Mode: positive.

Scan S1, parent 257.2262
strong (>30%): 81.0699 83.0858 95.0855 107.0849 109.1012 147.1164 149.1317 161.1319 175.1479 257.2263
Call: Composition C19H29+; not identified further. Likely class: Steroids and steroid derivatives.
Chance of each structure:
Androstane-3,17-diol, CC12CCC3C(CCC4CC(O)CCC43C)C1CCC2O as [M+H-2H2O]+ 0.17
CC12CCCC1C1CC=C3CC(O)CCC3(C)C1CC2 as [M+H-H2O]+ 0.09
CC12CCCC=C1CCC1C2CCC2(C)C(O)CCC12 as [M+H-H2O]+ 0.09
none of these 0.65
Annotated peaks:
81.0699 = C6H9+
83.0858 = C6H11+
95.0855 = C7H11+
107.0849 = C8H11+
109.1012 = C8H13+
147.1164 = C11H15+
149.1317 = C11H17+
161.1319 = C12H17+ loss of C7H12
175.1479 = C13H19+ loss of C6H10
257.2263 = precursor

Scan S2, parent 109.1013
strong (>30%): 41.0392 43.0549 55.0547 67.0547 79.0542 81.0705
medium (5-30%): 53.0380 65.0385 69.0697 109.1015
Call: Composition C8H13+; not identified further.
Annotated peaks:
41.0392 = C3H5+ loss of C5H8
43.0549 = C3H7+ loss of C5H6
53.0380 = C4H5+ loss of C4H8
55.0547 = C4H7+ loss of C4H6
65.0385 = C5H5+ loss of C3H8
67.0547 = C5H7+ loss of C3H6
69.0697 = C5H9+ loss of C3H4
79.0542 = C6H7+ loss of C2H6
81.0705 = C6H9+ loss of C2H4
109.1015 = precursor

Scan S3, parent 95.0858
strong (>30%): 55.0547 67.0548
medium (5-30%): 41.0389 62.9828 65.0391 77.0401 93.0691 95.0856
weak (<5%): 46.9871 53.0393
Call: Composition C7H11+; not identified further.
Annotated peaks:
41.0389 = C3H5+ loss of C4H6
53.0393 = C4H5+ loss of C3H6
55.0547 = C4H7+ loss of C3H4
65.0391 = C5H5+ loss of C2H6
67.0548 = C5H7+ loss of C2H4
95.0856 = precursor

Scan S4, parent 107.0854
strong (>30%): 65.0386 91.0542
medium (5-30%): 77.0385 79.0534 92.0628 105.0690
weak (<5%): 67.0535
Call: Composition C8H11+; not identified further.
Annotated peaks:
65.0386 = C5H5+ loss of C3H6
77.0385 = C6H5+ loss of C2H6
79.0534 = C6H7+ loss of C2H4
91.0542 = C7H7+ loss of CH4

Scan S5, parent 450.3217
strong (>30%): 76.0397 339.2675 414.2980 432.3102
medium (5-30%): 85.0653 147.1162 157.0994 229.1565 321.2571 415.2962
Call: Composition C26H44NO5+; not identified further. Likely class: Steroids and steroid derivatives.
Annotated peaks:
76.0397 = C2H6NO2+
85.0653 = C5H9O+
147.1162 = C11H15+
321.2571 = C24H33+
339.2675 = C24H35O+
414.2980 = C26H40NO3+ loss of 2 H2O
432.3102 = C26H42NO4+ loss of H2O

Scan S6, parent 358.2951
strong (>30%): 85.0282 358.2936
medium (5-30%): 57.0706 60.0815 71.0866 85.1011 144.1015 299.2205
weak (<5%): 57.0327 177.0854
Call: Level 3: CAR 13:0 | C20H39NO4 | [M+H]+. The spectrum gives chain length, not branching or attachment site.
Annotated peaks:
57.0706 = C4H9+
60.0815 = C3H10N+
85.0282 = C4H5O2+
85.1011 = C6H13+
144.1015 = C7H14NO2+
299.2205 = C17H31O4+ loss of C3H9N
358.2936 = precursor

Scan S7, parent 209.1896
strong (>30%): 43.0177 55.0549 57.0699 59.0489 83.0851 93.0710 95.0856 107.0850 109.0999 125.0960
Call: Composition C14H25O+; not identified further.
Chance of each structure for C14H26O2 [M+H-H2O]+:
2,4,7,9-Tetramethyl-5-decyne-4,7-diol, CC(C)CC(C)(O)C#CC(C)(O)CC(C)C 0.22
none of these 0.78
Annotated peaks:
43.0177 = C2H3O+
55.0549 = C4H7+
57.0699 = C4H9+
59.0489 = C3H7O+
83.0851 = C6H11+
95.0856 = C7H11+
107.0850 = C8H11+
125.0960 = C8H13O+ loss of C6H12

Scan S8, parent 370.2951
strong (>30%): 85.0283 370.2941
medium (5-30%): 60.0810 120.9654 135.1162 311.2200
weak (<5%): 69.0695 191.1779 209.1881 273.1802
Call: Level 3: CAR 14:1 | C21H39NO4 | [M+H]+. Double-bond position and branching are not determined.
Annotated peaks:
60.0810 = C3H10N+
85.0283 = C4H5O2+
135.1162 = C10H15+
311.2200 = C18H31O4+ loss of C3H9N
370.2941 = precursor

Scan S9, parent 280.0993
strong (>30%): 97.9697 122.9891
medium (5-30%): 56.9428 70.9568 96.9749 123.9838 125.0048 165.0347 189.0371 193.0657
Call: No confident match or formula.

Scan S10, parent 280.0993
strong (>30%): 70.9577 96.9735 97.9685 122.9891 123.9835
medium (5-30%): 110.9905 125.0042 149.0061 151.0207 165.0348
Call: Not annotated.

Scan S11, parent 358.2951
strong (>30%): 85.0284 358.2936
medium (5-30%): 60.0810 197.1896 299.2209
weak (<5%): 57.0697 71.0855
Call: CAR 13:0, C20H39NO4, [M+H]+; acylcarnitine by its class-specific fragments.
Annotated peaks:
60.0810 = C3H10N+
85.0284 = C4H5O2+
197.1896 = C13H25O+
299.2209 = C17H31O4+ loss of C3H9N
358.2936 = precursor

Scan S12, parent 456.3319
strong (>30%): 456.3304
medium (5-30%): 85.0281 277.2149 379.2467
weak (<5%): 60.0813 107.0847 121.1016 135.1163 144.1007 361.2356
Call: [M+H]+ of CAR 18:2;O2, C25H45NO6 (rule-based lipid annotation).
Annotated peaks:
60.0813 = C3H10N+
85.0281 = C4H5O2+
107.0847 = C8H11+
121.1016 = C9H13+
135.1163 = C10H15+
144.1007 = C7H14NO2+
277.2149 = C18H29O2+
361.2356 = C22H33O4+ loss of C3H13NO2
379.2467 = C22H35O5+ loss of C3H11NO
456.3304 = precursor

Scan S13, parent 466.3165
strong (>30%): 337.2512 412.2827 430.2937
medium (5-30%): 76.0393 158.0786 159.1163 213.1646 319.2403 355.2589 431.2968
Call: [M+H]+ of C26H43NO6. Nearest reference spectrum glycocholic acid, CC(CCC(=O)NCC(=O)O)C1CCC2C3C(O)CC4CC(O)CCC4(C)C3CC(O)C12C; the fit is partial, so an isomer is as likely. (Lipids and lipid-like molecules > Steroids and steroid derivatives).
Annotated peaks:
76.0393 = C2H6NO2+
159.1163 = C12H15+
319.2403 = C24H31+
337.2512 = C24H33O+
412.2827 = C26H38NO3+ loss of 3 H2O
430.2937 = C26H40NO4+ loss of 2 H2O

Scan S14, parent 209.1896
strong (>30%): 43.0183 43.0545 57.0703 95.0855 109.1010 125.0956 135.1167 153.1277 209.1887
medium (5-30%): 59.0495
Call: Composition C14H25O+; not identified further.
Annotated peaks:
43.0183 = C2H3O+
43.0545 = C3H7+
57.0703 = C4H9+
59.0495 = C3H7O+
95.0855 = C7H11+
109.1010 = C8H13+
125.0956 = C8H13O+ loss of C6H12
135.1167 = C10H15+ loss of C4H10O
153.1277 = C10H17O+ loss of C4H8
209.1887 = precursor

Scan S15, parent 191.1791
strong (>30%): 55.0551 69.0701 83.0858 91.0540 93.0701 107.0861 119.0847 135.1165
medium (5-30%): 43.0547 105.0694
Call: Composition C14H23+; not identified further.
Annotated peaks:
43.0547 = C3H7+
69.0701 = C5H9+
83.0858 = C6H11+
91.0540 = C7H7+
93.0701 = C7H9+ loss of C7H14
105.0694 = C8H9+ loss of C6H14
107.0861 = C8H11+ loss of C6H12
119.0847 = C9H11+ loss of C5H12
135.1165 = C10H15+ loss of C4H8

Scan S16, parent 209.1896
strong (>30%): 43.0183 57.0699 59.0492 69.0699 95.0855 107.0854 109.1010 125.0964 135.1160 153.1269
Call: Composition C14H25O+; not identified further.
Annotated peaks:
43.0183 = C2H3O+
57.0699 = C4H9+
59.0492 = C3H7O+
69.0699 = C5H9+
95.0855 = C7H11+
107.0854 = C8H11+
109.1010 = C8H13+
125.0964 = C8H13O+ loss of C6H12
135.1160 = C10H15+ loss of C4H10O
153.1269 = C10H17O+ loss of C4H8

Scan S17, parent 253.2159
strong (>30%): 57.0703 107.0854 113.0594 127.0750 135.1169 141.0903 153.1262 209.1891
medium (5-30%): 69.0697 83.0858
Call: Likely formula C16H28O2 ([M+H]+, ion C16H29O2+).
Annotated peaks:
57.0703 = C4H9+
69.0697 = C5H9+
83.0858 = C6H11+
107.0854 = C8H11+
113.0594 = C6H9O2+
127.0750 = C7H11O2+
135.1169 = C10H15+
141.0903 = C8H13O2+
153.1262 = C10H17O+
209.1891 = C14H25O+ loss of C2H4O

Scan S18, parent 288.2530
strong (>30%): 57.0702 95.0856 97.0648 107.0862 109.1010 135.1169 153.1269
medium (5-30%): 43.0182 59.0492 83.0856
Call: Likely formula C16H30O3 ([M+NH4]+, ion C16H34NO3+).
Chance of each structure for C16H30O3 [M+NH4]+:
7-(2-hydroxyethoxy)-2,4,7,9-tetramethyldec-5-yn-4-ol, CC(C)CC(C)(O)C#CC(C)(CC(C)C)OCCO 0.18
none of these 0.82
Annotated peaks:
43.0182 = C2H3O+
57.0702 = C4H9+
59.0492 = C3H7O+
83.0856 = C6H11+
95.0856 = C7H11+
97.0648 = C6H9O+
107.0862 = C8H11+
109.1010 = C8H13+
135.1169 = C10H15+
153.1269 = C10H17O+

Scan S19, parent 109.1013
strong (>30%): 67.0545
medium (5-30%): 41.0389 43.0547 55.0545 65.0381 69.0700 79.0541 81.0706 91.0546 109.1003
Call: Composition C8H13+; not identified further.
Annotated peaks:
41.0389 = C3H5+ loss of C5H8
43.0547 = C3H7+ loss of C5H6
55.0545 = C4H7+ loss of C4H6
65.0381 = C5H5+ loss of C3H8
67.0545 = C5H7+ loss of C3H6
69.0700 = C5H9+ loss of C3H4
79.0541 = C6H7+ loss of C2H6
81.0706 = C6H9+ loss of C2H4
109.1003 = precursor

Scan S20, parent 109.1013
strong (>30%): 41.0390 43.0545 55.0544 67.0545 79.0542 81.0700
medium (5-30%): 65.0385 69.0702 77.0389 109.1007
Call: Composition C8H13+; not identified further.
Annotated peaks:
41.0390 = C3H5+ loss of C5H8
43.0545 = C3H7+ loss of C5H6
55.0544 = C4H7+ loss of C4H6
65.0385 = C5H5+ loss of C3H8
67.0545 = C5H7+ loss of C3H6
69.0702 = C5H9+ loss of C3H4
79.0542 = C6H7+ loss of C2H6
81.0700 = C6H9+ loss of C2H4
109.1007 = precursor

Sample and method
Species: Homo sapiens
Instrument: 6545 Q-TOF LC/MS
Dataset: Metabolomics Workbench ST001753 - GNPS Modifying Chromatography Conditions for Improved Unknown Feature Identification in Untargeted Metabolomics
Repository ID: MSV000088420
